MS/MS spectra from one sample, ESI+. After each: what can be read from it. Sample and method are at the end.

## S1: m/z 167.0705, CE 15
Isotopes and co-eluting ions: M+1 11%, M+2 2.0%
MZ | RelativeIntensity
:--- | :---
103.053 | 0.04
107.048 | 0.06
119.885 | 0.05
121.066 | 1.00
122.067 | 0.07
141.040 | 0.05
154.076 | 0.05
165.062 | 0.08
Likely formula C9H10O3 ([M+H]+, ion C9H11O3+). (p = 0.96). Elutes at 299 s.
Structure candidates for C9H10O3 [M+H]+, most likely first: 3-Methoxyphenylacetic acid, COc1cccc(CC(=O)O)c1 0.21 | something else 0.79

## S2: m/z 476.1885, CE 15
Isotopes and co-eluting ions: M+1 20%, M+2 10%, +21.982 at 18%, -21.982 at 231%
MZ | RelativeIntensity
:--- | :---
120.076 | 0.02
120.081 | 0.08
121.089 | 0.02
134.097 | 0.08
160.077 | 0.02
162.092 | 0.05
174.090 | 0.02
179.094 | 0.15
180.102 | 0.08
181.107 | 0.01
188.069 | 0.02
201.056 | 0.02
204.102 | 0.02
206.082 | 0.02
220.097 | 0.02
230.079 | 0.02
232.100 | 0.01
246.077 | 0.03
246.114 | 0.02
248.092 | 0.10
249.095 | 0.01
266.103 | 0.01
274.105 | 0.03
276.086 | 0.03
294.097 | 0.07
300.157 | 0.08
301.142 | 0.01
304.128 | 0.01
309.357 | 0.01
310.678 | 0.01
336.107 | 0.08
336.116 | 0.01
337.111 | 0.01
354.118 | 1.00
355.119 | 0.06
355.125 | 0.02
Likely formula C22H31NO9 ([M+Na]+, ion C22H31NNaO9+). This ion alone may not settle the call. (p = 0.91). Elutes at 366 s.

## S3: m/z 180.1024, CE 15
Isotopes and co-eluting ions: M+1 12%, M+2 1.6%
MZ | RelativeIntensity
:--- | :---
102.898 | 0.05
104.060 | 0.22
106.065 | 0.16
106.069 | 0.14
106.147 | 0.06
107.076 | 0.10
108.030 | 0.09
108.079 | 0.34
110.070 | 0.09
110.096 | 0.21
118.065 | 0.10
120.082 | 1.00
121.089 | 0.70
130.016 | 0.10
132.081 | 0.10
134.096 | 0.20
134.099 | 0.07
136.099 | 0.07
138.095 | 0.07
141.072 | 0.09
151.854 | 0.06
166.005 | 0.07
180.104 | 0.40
Fragment formulas: 120.082 C8H10N+, 110.096 C7H12N+. The ion is C10H14NO2+. (p = 0.98). Elutes at 367 s.

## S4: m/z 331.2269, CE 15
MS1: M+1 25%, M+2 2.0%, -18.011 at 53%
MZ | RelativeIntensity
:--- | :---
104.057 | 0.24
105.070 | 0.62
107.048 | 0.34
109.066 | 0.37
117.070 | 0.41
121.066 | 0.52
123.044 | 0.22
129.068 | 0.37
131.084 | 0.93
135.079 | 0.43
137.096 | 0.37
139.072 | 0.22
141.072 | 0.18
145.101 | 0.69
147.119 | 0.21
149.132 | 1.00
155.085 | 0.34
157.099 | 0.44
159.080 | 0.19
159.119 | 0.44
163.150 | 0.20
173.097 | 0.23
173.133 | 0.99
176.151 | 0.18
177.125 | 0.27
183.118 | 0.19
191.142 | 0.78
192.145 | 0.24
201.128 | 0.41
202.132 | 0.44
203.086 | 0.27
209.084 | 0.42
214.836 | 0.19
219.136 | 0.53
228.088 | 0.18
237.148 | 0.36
The ion is C21H31O3+. (p = 0.97). Elutes at 375 s.

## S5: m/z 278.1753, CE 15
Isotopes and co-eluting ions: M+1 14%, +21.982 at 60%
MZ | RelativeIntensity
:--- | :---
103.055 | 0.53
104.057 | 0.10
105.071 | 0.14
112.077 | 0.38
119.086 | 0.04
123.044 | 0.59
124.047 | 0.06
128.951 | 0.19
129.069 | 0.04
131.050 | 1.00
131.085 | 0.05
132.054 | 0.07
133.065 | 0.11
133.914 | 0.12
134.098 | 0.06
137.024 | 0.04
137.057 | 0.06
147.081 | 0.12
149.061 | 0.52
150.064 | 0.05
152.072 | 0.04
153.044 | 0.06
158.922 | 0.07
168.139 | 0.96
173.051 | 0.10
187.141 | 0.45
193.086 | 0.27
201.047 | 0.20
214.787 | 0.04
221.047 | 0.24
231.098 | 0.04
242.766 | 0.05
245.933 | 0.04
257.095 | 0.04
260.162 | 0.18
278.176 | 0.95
Likely formula C16H23NO3 ([M+H]+, ion C16H24NO3+). (p = 0.78). Elutes at 399 s.
Structure candidates for C16H23NO3 [M+H]+, most likely first: O=C(CCCCc1ccc(O)c(O)c1)N1CCCCC1 0.26 | something else 0.74

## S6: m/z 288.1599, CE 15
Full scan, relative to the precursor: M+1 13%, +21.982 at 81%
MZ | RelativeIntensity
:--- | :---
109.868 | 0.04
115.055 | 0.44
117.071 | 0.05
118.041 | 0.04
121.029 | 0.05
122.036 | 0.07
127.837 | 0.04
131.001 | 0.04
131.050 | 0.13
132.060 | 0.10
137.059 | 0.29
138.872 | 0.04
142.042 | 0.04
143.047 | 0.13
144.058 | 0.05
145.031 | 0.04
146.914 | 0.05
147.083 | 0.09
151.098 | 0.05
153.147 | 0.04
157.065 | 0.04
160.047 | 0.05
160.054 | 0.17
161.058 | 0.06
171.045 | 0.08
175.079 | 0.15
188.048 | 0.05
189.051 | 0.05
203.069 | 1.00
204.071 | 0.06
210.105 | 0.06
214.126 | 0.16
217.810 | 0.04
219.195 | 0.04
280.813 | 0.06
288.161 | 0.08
Main product ions: 203.069 C12H11O3+, 115.055 C9H7+. The ion is C17H22NO3+. (p = 1.00). Elutes at 439 s.

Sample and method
Instrument: Waters SYNAPT G2-S
